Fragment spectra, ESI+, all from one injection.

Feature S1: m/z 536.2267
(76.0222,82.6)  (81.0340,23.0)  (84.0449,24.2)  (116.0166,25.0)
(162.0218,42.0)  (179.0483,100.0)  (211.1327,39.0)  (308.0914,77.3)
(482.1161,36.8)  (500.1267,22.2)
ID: Likely formula C22H37N3O10S ([M+H]+, ion C22H38N3O10S+). Class: Carboxylic acids and derivatives. Estimated probability 0.93. Collision energy 27.5.
Peaks:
- 76.0222 = C2H6NS+
- 81.0340 = C5H5O+
- 84.0449 = C4H6NO+
- 116.0166 = C4H6NOS+
- 162.0218 = C5H8NO3S+
- 179.0483 = C5H11N2O3S+
- 211.1327 = C12H19O3+
- 308.0914 = C10H18N3O6S+

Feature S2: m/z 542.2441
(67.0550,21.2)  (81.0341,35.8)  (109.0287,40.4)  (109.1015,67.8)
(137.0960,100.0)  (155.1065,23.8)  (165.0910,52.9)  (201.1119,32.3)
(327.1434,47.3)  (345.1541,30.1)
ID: Likely formula C22H36O14 ([M+NH4]+, ion C22H40NO14+). Estimated probability 0.98. Collision energy 27.5.
Peaks:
- 67.0550 = C5H7+
- 81.0341 = C5H5O+
- 109.0287 = C6H5O2+
- 109.1015 = C8H13+
- 137.0960 = C9H13O+
- 155.1065 = C9H15O2+
- 165.0910 = C10H13O2+
- 201.1119 = C10H17O4+
- 345.1541 = C16H25O8+ (C6H15NO6 lost)

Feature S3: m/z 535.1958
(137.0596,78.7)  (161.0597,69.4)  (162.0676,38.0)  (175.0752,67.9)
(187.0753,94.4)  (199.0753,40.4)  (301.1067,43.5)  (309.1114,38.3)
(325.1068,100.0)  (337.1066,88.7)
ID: Composition C30H31O9+; not identified further. Estimated probability 0.96. Collision energy 27.5.
Peaks:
- 137.0596 = C8H9O2+
- 161.0597 = C10H9O2+
- 162.0676 = C10H10O2+•
- 175.0752 = C11H11O2+
- 187.0753 = C12H11O2+
- 199.0753 = C13H11O2+
- 301.1067 = C17H17O5+
- 325.1068 = C19H17O5+

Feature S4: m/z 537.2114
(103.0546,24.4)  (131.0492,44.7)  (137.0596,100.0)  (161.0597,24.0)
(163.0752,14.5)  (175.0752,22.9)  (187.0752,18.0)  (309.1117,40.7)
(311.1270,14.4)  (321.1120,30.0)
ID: Composition C30H33O9+; not identified further. Estimated probability 0.96. Collision energy 27.5.
Peaks:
- 103.0546 = C8H7+
- 131.0492 = C9H7O+
- 137.0596 = C8H9O2+
- 161.0597 = C10H9O2+
- 163.0752 = C10H11O2+
- 175.0752 = C11H11O2+
- 187.0752 = C12H11O2+
- 321.1120 = C20H17O4+
Possible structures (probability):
- 16% COc1cc(C(O)C(CO)Oc2ccc(C3Oc4c(OC)cc(C=CCO)cc4C3CO)cc2OC)ccc1O as [M+H-H2O]+
- 6% COc1cc(C2Oc3c(OC)cc(C4Oc5c(OC)cc(C=CCO)cc5C4CO)cc3C2CO)ccc1O as [M+H]+
- 78% not listed

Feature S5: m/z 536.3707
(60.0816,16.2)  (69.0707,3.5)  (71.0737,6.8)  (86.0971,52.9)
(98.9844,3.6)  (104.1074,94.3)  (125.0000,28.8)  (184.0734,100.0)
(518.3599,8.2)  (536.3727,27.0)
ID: Level 3: LPC 19:1 | C27H54NO7P | [M+H]+. Collision energy 27.5.
Peaks:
- 60.0816 = C3H10N+
- 86.0971 = C5H12N+
- 104.1074 = C5H14NO+
- 125.0000 = C2H6O4P+
- 184.0734 = C5H15NO4P+
- 536.3727 = C27H55NO7P+ precursor

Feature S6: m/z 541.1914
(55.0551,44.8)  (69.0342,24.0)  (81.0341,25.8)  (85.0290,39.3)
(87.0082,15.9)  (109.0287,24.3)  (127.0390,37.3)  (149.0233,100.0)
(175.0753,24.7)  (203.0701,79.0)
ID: Composition C25H33O13+; not identified further. Estimated probability 0.99. Collision energy 27.5.
Peaks:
- 55.0551 = C4H7+
- 69.0342 = C4H5O+
- 81.0341 = C5H5O+
- 85.0290 = C4H5O2+
- 87.0082 = C3H3O3+
- 109.0287 = C6H5O2+
- 127.0390 = C6H7O3+
- 149.0233 = C8H5O3+
- 175.0753 = C11H11O2+
- 203.0701 = C12H11O3+

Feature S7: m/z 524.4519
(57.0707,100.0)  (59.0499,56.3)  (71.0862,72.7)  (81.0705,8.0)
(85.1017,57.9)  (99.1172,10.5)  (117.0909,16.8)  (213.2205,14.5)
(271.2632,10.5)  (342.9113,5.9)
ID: Likely formula C28H58O7 ([M+NH4]+, ion C28H62NO7+). Estimated probability 0.95. Collision energy 27.5.
Peaks:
- 57.0707 = C4H9+
- 59.0499 = C3H7O+
- 71.0862 = C5H11+
- 81.0705 = C6H9+
- 85.1017 = C6H13+
- 99.1172 = C7H15+
- 117.0909 = C6H13O2+
- 271.2632 = C17H35O2+
Possible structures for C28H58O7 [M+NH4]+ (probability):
- 12% CCCCCCCCCCCCOCC(C)OCC(C)OCC(C)OCC(C)OCCOCCO
- 9% CCCCCCCCCCOCC(C)OCC(C)OCC(C)OCC(C)OCC(C)OCC(C)O (in silico)
- 79% not listed

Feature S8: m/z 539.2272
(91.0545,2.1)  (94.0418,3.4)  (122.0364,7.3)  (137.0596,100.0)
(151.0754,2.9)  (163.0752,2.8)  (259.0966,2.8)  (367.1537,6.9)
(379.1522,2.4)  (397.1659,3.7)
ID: Likely formula C30H34O9 ([M+H]+, ion C30H35O9+). Estimated probability 0.97. Collision energy 27.5.
Peaks:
- 137.0596 = C8H9O2+
- 367.1537 = C22H23O5+ (C8H12O4 lost)
Possible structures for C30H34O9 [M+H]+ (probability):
- 6% COc1cc(CC(CO)c2cc(CC3COC(=O)C3Cc3ccc(O)c(OC)c3)cc(OC)c2O)ccc1O (in silico)
- 5% Spathulatol, COc1cc(C2Oc3c(OC)cc4c(c3C2CO)C(c2ccc(O)c(OC)c2)C(CO)C(CO)C4)ccc1O
- 89% not listed

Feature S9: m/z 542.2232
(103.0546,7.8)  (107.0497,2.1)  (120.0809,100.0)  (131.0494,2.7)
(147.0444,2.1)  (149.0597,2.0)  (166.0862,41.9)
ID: Tentative composition C25H36NO12+. Estimated probability 0.63. Collision energy 27.5.
Peaks:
- 103.0546 = C8H7+
- 120.0809 = C8H10N+
- 166.0862 = C9H12NO2+

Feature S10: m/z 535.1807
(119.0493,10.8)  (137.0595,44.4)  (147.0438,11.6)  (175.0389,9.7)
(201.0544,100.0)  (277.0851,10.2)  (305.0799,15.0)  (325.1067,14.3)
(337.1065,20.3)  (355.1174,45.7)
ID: Likely formula C26H30O12 ([M+H]+, ion C26H31O12+). Estimated probability 0.96. Collision energy 27.5.
Peaks:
- 119.0493 = C8H7O+
- 137.0595 = C8H9O2+
- 147.0438 = C9H7O2+
- 175.0389 = C10H7O3+
- 201.0544 = C12H9O3+
- 355.1174 = C20H19O6+ (C6H12O6 lost)

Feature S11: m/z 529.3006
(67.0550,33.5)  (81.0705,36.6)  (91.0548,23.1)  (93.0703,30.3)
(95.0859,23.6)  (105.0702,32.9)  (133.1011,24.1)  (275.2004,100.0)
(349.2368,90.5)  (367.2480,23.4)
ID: Composition C27H45O10+; not identified further. Estimated probability 0.95. Collision energy 27.5.
Peaks:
- 67.0550 = C5H7+
- 81.0705 = C6H9+
- 91.0548 = C7H7+
- 93.0703 = C7H9+
- 95.0859 = C7H11+
- 105.0702 = C8H9+
- 133.1011 = C10H13+
- 275.2004 = C18H27O2+
- 367.2480 = C21H35O5+ (C6H10O5 lost)
Possible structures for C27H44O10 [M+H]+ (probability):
- 11% CCC=CCC1C(=O)C=CC1CCCCCCCC(=O)OCC(O)COC1OC(CO)C(O)C(O)C1O
- 89% not listed

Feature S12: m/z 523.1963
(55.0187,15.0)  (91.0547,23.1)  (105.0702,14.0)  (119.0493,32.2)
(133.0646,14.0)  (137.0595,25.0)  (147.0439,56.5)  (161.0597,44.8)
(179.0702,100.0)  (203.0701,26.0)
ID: Composition C29H31O9+; not identified further. Estimated probability 0.95. Collision energy 27.5.
Peaks:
- 55.0187 = C3H3O+
- 91.0547 = C7H7+
- 105.0702 = C8H9+
- 119.0493 = C8H7O+
- 133.0646 = C9H9O+
- 137.0595 = C8H9O2+
- 147.0439 = C9H7O2+
- 161.0597 = C10H9O2+
- 179.0702 = C10H11O3+
- 203.0701 = C12H11O3+

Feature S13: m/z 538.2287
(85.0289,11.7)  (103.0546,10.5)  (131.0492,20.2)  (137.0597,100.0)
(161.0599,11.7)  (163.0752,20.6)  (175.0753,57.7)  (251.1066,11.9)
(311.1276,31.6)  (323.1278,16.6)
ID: Composition C26H36NO11+; not identified further. Class: 2-arylbenzofuran flavonoids. Estimated probability 1.00. Collision energy 27.5.
Peaks:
- 85.0289 = C4H5O2+
- 103.0546 = C8H7+
- 131.0492 = C9H7O+
- 137.0597 = C8H9O2+
- 161.0599 = C10H9O2+
- 163.0752 = C10H11O2+
- 175.0753 = C11H11O2+
- 251.1066 = C17H15O2+
- 311.1276 = C19H19O4+

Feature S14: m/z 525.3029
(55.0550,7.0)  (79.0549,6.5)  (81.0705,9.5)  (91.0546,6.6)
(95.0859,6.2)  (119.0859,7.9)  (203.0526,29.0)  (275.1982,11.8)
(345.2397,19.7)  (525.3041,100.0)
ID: Likely formula C26H46O9 ([M+Na]+, ion C26H46NaO9+). Class: Prenol lipids. Estimated probability 0.95. Collision energy 27.5.
Peaks:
- 55.0550 = C4H7+
- 79.0549 = C6H7+
- 81.0705 = C6H9+
- 91.0546 = C7H7+
- 95.0859 = C7H11+
- 119.0859 = C9H11+
- 203.0526 = C6H12NaO6+
- 275.1982 = C16H28NaO2+
- 345.2397 = C20H34NaO3+ (C6H12O6 lost)
- 525.3041 = C26H46NaO9+ precursor

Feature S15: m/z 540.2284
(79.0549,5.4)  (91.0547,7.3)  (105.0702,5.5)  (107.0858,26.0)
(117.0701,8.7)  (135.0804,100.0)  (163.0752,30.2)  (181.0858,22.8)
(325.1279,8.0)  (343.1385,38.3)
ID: Likely formula C22H34O14 ([M+NH4]+, ion C22H38NO14+). Estimated probability 0.96. Collision energy 27.5.
Peaks:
- 79.0549 = C6H7+
- 91.0547 = C7H7+
- 105.0702 = C8H9+
- 107.0858 = C8H11+
- 117.0701 = C9H9+
- 135.0804 = C9H11O+
- 163.0752 = C10H11O2+
- 181.0858 = C10H13O3+
- 343.1385 = C16H23O8+ (C6H15NO6 lost)

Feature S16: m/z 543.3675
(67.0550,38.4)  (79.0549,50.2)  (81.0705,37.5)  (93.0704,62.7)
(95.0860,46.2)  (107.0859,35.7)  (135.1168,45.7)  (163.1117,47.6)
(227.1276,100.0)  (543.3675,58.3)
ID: Composition C33H51O6+; not identified further. Estimated probability 0.94. Collision energy 27.5.
Peaks:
- 67.0550 = C5H7+
- 79.0549 = C6H7+
- 81.0705 = C6H9+
- 93.0704 = C7H9+
- 95.0860 = C7H11+
- 107.0859 = C8H11+
- 135.1168 = C10H15+
- 163.1117 = C11H15O+
- 227.1276 = C12H19O4+
- 543.3675 = C33H51O6+ precursor

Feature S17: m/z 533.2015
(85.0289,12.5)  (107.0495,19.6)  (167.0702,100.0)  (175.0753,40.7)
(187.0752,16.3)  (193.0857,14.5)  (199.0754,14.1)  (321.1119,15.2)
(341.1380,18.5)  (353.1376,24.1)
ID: Composition C27H33O11+; not identified further. Estimated probability 1.00. Collision energy 27.5.
Peaks:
- 85.0289 = C4H5O2+
- 107.0495 = C7H7O+
- 167.0702 = C9H11O3+
- 175.0753 = C11H11O2+
- 187.0752 = C12H11O2+
- 193.0857 = C11H13O3+
- 199.0754 = C13H11O2+
- 321.1119 = C20H17O4+

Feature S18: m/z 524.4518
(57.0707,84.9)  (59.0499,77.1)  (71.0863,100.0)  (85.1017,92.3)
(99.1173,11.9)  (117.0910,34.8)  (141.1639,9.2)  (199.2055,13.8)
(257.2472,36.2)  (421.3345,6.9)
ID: Likely formula C28H58O7 ([M+NH4]+, ion C28H62NO7+). Estimated probability 0.97. Collision energy 27.5.
Peaks:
- 57.0707 = C4H9+
- 59.0499 = C3H7O+
- 71.0863 = C5H11+
- 85.1017 = C6H13+
- 99.1173 = C7H15+
- 117.0910 = C6H13O2+
- 141.1639 = C10H21+
- 199.2055 = C13H27O+
- 257.2472 = C16H33O2+
Possible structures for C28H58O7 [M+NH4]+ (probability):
- 12% CCCCCCCCCCCCOCC(C)OCC(C)OCC(C)OCC(C)OCCOCCO
- 9% CCCCCCCCCCOCC(C)OCC(C)OCC(C)OCC(C)OCC(C)OCC(C)O (in silico)
- 79% not listed

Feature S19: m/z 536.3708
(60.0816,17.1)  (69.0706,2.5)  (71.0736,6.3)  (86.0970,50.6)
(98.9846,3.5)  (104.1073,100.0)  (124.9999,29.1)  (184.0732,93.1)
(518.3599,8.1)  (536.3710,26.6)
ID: lysophosphatidylcholine; LPC 19:1; C27H54NO7P; [M+H]+. Collision energy 27.5.
Peaks:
- 60.0816 = C3H10N+
- 86.0970 = C5H12N+
- 104.1073 = C5H14NO+
- 124.9999 = C2H6O4P+
- 184.0732 = C5H15NO4P+
- 536.3710 = C27H55NO7P+ precursor

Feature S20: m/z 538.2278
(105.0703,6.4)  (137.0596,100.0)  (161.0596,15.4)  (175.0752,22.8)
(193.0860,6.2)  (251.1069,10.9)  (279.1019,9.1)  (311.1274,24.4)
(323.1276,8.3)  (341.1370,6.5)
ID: Tentative: Dehydrodiconiferyl alcohol 4-O-beta-D-glucopyranoside (C26H32O11, [M+NH4]+), COc1cc(C2Oc3c(OC)cc(C=CCO)cc3C2CO)ccc1OC1OC(CO)C(O)C(O)C1O, or a close isomer. Collision energy 27.5.
Peaks:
- 137.0596 = C8H9O2+
- 161.0596 = C10H9O2+
- 175.0752 = C11H11O2+
- 193.0860 = C11H13O3+
- 251.1069 = C17H15O2+
- 279.1019 = C18H15O3+

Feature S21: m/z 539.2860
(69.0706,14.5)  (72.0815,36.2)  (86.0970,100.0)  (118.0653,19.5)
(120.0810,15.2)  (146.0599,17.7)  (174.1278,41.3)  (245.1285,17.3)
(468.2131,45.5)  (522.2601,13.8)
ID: Likely formula C29H38N4O6 ([M+H]+, ion C29H39N4O6+). Estimated probability 0.96. Collision energy 27.5.
Peaks:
- 69.0706 = C5H9+
- 72.0815 = C4H10N+
- 86.0970 = C5H12N+
- 118.0653 = C8H8N+
- 120.0810 = C8H10N+
- 146.0599 = C9H8NO+
- 174.1278 = C12H16N+
- 245.1285 = C14H17N2O2+
- 468.2131 = C25H30N3O6+ (C4H9N lost)
- 522.2601 = C29H36N3O6+ (NH3 lost)
Possible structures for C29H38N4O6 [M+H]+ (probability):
- 10% CCC(C)C1NC(=O)C(NC(=O)C(N)C(C)C)C(c2ccccc2)Oc2ccc(cc2)CC(C(=O)O)NC1=O (in silico)
- 3% CC(C)CC1NC(=O)C(NC(=O)C(N)C(C)C)C(c2ccccc2)Oc2ccc(cc2)CC(C(=O)O)NC1=O (in silico)
- 87% not listed

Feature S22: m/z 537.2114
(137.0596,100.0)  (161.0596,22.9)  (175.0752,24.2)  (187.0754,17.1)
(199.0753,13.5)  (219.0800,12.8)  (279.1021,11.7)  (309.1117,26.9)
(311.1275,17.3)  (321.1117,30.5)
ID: Composition C30H33O9+; not identified further. Estimated probability 0.96. Collision energy 27.5.
Peaks:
- 137.0596 = C8H9O2+
- 161.0596 = C10H9O2+
- 175.0752 = C11H11O2+
- 187.0754 = C12H11O2+
- 199.0753 = C13H11O2+
- 219.0800 = C16H11O+
- 279.1021 = C18H15O3+
- 311.1275 = C19H19O4+
Possible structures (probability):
- 16% COc1cc(C(O)C(CO)Oc2ccc(C3Oc4c(OC)cc(C=CCO)cc4C3CO)cc2OC)ccc1O as [M+H-H2O]+
- 6% COc1cc(C2Oc3c(OC)cc(C4Oc5c(OC)cc(C=CCO)cc5C4CO)cc3C2CO)ccc1O as [M+H]+
- 78% not listed

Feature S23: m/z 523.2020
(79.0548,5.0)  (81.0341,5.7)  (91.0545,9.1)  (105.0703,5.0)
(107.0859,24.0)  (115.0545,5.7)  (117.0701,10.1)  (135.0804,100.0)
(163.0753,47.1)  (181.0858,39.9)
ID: Composition C22H35O14+; not identified further. Estimated probability 0.99. Collision energy 27.5.
Peaks:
- 79.0548 = C6H7+
- 81.0341 = C5H5O+
- 91.0545 = C7H7+
- 105.0703 = C8H9+
- 107.0859 = C8H11+
- 115.0545 = C9H7+
- 117.0701 = C9H9+
- 135.0804 = C9H11O+
- 163.0753 = C10H11O2+
- 181.0858 = C10H13O3+

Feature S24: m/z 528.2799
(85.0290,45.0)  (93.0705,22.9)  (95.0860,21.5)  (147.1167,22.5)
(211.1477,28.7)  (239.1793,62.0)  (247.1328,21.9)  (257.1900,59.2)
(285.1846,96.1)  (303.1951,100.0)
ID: Composition C26H42NO10+; not identified further. Estimated probability 0.99. Collision energy 27.5.
Peaks:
- 85.0290 = C4H5O2+
- 93.0705 = C7H9+
- 95.0860 = C7H11+
- 147.1167 = C11H15+
- 211.1477 = C16H19+
- 239.1793 = C18H23+
- 247.1328 = C15H19O3+
- 257.1900 = C18H25O+
- 285.1846 = C19H25O2+
- 303.1951 = C19H27O3+

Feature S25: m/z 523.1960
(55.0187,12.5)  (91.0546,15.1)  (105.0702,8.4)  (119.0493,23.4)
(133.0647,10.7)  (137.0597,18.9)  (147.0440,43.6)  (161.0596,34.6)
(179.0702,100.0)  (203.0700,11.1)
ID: Composition C29H31O9+; not identified further. Estimated probability 0.95. Collision energy 27.5.
Peaks:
- 55.0187 = C3H3O+
- 91.0546 = C7H7+
- 105.0702 = C8H9+
- 119.0493 = C8H7O+
- 133.0647 = C9H9O+
- 137.0597 = C8H9O2+
- 147.0440 = C9H7O2+
- 161.0596 = C10H9O2+
- 179.0702 = C10H11O3+
- 203.0700 = C12H11O3+

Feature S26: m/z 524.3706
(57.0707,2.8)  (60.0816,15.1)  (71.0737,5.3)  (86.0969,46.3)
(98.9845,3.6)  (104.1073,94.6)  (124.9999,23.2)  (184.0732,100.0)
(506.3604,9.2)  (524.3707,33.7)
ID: Lipid: LPC 18:0 (C26H54NO7P, [M+H]+). Collision energy 27.5.
Peaks:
- 60.0816 = C3H10N+
- 86.0969 = C5H12N+
- 104.1073 = C5H14NO+
- 124.9999 = C2H6O4P+
- 184.0732 = C5H15NO4P+
- 506.3604 = C26H53NO6P+ (H2O lost)
- 524.3707 = C26H55NO7P+ precursor

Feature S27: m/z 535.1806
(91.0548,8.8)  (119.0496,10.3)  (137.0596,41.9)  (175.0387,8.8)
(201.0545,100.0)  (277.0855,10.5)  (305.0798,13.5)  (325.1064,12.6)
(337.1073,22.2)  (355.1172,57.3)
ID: Likely formula C26H30O12 ([M+H]+, ion C26H31O12+). Estimated probability 0.96. Collision energy 27.5.
Peaks:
- 91.0548 = C7H7+
- 119.0496 = C8H7O+
- 137.0596 = C8H9O2+
- 175.0387 = C10H7O3+
- 201.0545 = C12H9O3+
- 277.0855 = C18H13O3+
- 337.1073 = C20H17O5+ (C6H14O7 lost)

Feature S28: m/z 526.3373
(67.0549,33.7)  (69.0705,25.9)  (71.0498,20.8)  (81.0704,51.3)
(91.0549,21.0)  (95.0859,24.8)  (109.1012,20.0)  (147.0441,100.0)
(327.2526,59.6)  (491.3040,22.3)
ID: Likely formula C28H44O8 ([M+NH4]+, ion C28H48NO8+). Estimated probability 0.95. Collision energy 27.5.
Peaks:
- 67.0549 = C5H7+
- 69.0705 = C5H9+
- 71.0498 = C4H7O+
- 81.0704 = C6H9+
- 91.0549 = C7H7+
- 95.0859 = C7H11+
- 109.1012 = C8H13+
- 147.0441 = C9H7O2+

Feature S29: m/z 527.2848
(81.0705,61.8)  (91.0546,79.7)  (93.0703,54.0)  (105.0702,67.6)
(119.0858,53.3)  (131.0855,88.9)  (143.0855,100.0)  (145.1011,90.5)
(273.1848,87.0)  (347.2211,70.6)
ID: Composition C27H43O10+; not identified further. Estimated probability 0.96. Collision energy 27.5.
Peaks:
- 81.0705 = C6H9+
- 91.0546 = C7H7+
- 93.0703 = C7H9+
- 105.0702 = C8H9+
- 119.0858 = C9H11+
- 131.0855 = C10H11+
- 143.0855 = C11H11+
- 145.1011 = C11H13+
- 273.1848 = C18H25O2+

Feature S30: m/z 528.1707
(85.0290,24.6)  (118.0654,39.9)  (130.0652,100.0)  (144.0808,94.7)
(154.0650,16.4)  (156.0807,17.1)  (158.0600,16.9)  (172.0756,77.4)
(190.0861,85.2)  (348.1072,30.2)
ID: Likely formula C23H29NO13 ([M+H]+, ion C23H30NO13+). Estimated probability 0.94. Collision energy 27.5.
Peaks:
- 85.0290 = C4H5O2+
- 118.0654 = C8H8N+
- 130.0652 = C9H8N+
- 144.0808 = C10H10N+
- 154.0650 = C11H8N+
- 156.0807 = C11H10N+
- 158.0600 = C10H8NO+
- 172.0756 = C11H10NO+
- 190.0861 = C11H12NO2+

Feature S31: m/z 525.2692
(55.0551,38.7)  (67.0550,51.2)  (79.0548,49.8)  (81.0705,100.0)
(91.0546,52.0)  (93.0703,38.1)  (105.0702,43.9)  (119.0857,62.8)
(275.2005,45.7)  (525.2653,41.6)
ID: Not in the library, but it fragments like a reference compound (C=C1CCC2C(C)(COC3OC(COC(=O)CC(=O)O)C(O)C(O)C3O)CCCC2(C)C1CCC1=CCOC1=O) offset by -42.0106 = -C2H2O. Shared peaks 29, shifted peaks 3. Formula C27H40O10, [M+H]+. The link is tentative. Collision energy 27.5.
Peaks:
- 55.0551 = C4H7+
- 67.0550 = C5H7+
- 79.0548 = C6H7+
- 81.0705 = C6H9+
- 91.0546 = C7H7+
- 93.0703 = C7H9+
- 105.0702 = C8H9+
- 119.0857 = C9H11+
- 525.2653 = C27H41O10+ precursor

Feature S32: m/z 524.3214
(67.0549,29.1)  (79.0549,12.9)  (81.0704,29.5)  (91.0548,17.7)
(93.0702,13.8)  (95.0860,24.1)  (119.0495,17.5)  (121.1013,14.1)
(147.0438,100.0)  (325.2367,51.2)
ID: Likely formula C28H42O8 ([M+NH4]+, ion C28H46NO8+). Estimated probability 0.99. Collision energy 27.5.
Peaks:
- 67.0549 = C5H7+
- 79.0549 = C6H7+
- 81.0704 = C6H9+
- 91.0548 = C7H7+
- 93.0702 = C7H9+
- 95.0860 = C7H11+
- 119.0495 = C8H7O+
- 121.1013 = C9H13+
- 147.0438 = C9H7O2+

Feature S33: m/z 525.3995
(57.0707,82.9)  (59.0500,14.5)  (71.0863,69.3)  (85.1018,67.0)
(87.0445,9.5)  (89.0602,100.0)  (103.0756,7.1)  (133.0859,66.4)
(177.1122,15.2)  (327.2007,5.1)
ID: Likely formula C27H56O9 ([M+H]+, ion C27H57O9+). Estimated probability 0.97. Collision energy 27.5.
Peaks:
- 57.0707 = C4H9+
- 59.0500 = C3H7O+
- 71.0863 = C5H11+
- 85.1018 = C6H13+
- 87.0445 = C4H7O2+
- 89.0602 = C4H9O2+
- 103.0756 = C5H11O2+
- 133.0859 = C6H13O3+
- 177.1122 = C8H17O4+
Possible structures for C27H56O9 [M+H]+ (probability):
- 30% CCCCCCCCCCCOCCOCCOCCOCCOCCOCCOCCOCCO
- 70% not listed

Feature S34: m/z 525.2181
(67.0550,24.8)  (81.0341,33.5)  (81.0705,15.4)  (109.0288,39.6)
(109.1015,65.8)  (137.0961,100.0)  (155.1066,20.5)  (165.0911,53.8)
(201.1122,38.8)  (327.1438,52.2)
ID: Composition C22H37O14+; not identified further. Estimated probability 0.98. Collision energy 27.5.
Peaks:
- 67.0550 = C5H7+
- 81.0341 = C5H5O+
- 81.0705 = C6H9+
- 109.0288 = C6H5O2+
- 109.1015 = C8H13+
- 137.0961 = C9H13O+
- 155.1066 = C9H15O2+
- 165.0911 = C10H13O2+
- 201.1122 = C10H17O4+
- 327.1438 = C16H23O7+ (C6H14O7 lost)

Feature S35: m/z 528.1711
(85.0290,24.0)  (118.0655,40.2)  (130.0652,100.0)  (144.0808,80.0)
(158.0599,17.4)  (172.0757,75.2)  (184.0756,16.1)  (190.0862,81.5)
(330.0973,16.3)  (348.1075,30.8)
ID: Composition C23H30NO13+; not identified further. Estimated probability 0.94. Collision energy 27.5.
Peaks:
- 85.0290 = C4H5O2+
- 118.0655 = C8H8N+
- 130.0652 = C9H8N+
- 144.0808 = C10H10N+
- 158.0599 = C10H8NO+
- 172.0757 = C11H10NO+
- 184.0756 = C12H10NO+
- 190.0862 = C11H12NO2+
- 330.0973 = C17H16NO6+ (C6H14O7 lost)
- 348.1075 = C17H18NO7+ (C6H12O6 lost)

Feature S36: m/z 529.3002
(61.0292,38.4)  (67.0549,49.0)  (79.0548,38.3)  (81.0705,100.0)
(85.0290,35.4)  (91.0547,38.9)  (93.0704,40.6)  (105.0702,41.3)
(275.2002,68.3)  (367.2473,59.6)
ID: Composition C27H45O10+; not identified further. Estimated probability 0.95. Collision energy 27.5.
Peaks:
- 61.0292 = C2H5O2+
- 67.0549 = C5H7+
- 79.0548 = C6H7+
- 81.0705 = C6H9+
- 85.0290 = C4H5O2+
- 91.0547 = C7H7+
- 93.0704 = C7H9+
- 105.0702 = C8H9+
- 275.2002 = C18H27O2+
Possible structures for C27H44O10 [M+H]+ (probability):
- 11% CCC=CCC1C(=O)C=CC1CCCCCCCC(=O)OCC(O)COC1OC(CO)C(O)C(O)C1O
- 89% not listed

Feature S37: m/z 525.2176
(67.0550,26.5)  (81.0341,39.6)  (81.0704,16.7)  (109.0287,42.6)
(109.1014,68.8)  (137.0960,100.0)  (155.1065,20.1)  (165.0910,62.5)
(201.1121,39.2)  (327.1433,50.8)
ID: Composition C22H37O14+; not identified further. Estimated probability 0.98. Collision energy 27.5.
Peaks:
- 67.0550 = C5H7+
- 81.0341 = C5H5O+
- 81.0704 = C6H9+
- 109.0287 = C6H5O2+
- 109.1014 = C8H13+
- 137.0960 = C9H13O+
- 155.1065 = C9H15O2+
- 165.0910 = C10H13O2+
- 201.1121 = C10H17O4+

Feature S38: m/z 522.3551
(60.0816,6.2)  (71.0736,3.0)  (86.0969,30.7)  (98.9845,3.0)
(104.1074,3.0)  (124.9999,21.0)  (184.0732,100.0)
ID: Fragments are those of a lysophosphatidylcholine. Mass fits LPC 18:1, C26H52NO7P, as [M+H]+. Collision energy 27.5.
Peaks:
- 60.0816 = C3H10N+
- 86.0969 = C5H12N+
- 124.9999 = C2H6O4P+
- 184.0732 = C5H15NO4P+

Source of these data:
Species named by the depositors: Passiflora edulis
Acquired on: Q Exactive
Data set: Reference metabolome of Passiflora edulis, several tissues, redundant spectra removed
